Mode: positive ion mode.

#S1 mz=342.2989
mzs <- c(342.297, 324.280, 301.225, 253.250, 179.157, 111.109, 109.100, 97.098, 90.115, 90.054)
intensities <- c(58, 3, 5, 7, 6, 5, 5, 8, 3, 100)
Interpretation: Ion formula C20H40NO3+; adduct and structure open. Estimated probability 0.98. RT = 432 s.
Assigned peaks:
342.297 C20H40NO3+ (precursor)
253.250 C17H33O+ (loss of C3H7NO2)
109.100 C8H13+
90.054 C3H8NO2+

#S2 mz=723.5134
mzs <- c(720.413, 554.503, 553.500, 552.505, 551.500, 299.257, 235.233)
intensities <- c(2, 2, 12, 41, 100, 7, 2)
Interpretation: Best ion formula, uncertain: C38H76O10P+. RT = 418 s.
Assigned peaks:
551.500 C35H67O4+ (loss of C3H9O6P)
299.257 C18H35O3+

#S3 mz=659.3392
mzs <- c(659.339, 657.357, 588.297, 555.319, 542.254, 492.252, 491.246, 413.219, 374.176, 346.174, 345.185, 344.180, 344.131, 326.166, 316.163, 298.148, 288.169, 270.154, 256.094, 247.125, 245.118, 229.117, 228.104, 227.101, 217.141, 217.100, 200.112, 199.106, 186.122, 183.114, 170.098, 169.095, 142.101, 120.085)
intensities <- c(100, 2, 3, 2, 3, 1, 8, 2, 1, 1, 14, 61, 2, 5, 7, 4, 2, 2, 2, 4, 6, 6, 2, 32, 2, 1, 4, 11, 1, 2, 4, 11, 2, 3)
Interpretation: Likely formula C32H46N6O9 ([M+H]+, ion C32H47N6O9+). Class: Carboxylic acids and derivatives. Estimated probability 0.96. RT = 181 s.
Possible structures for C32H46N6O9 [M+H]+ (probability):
CC(N)C(=O)N1CCCC1C(=O)NC(Cc1ccccc1)C(=O)N1CCCC1C(=O)NC(CCC(=O)O)C(=O)NC(C(=O)O)C(C)C (in silico) 0.22
other 0.78
Assigned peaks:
659.339 C32H47N6O9+ (precursor)
588.297 C29H42N5O8+ (loss of C3H5NO)
344.180 C15H26N3O6+
247.125 C17H15N2+
199.106 C9H15N2O3+

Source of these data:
Source: Staphylococcus aureus
MS platform: maXis
Extract: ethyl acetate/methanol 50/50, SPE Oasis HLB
Clinical group: atopic dermatitis
Material: bacterial isolate extract
Study: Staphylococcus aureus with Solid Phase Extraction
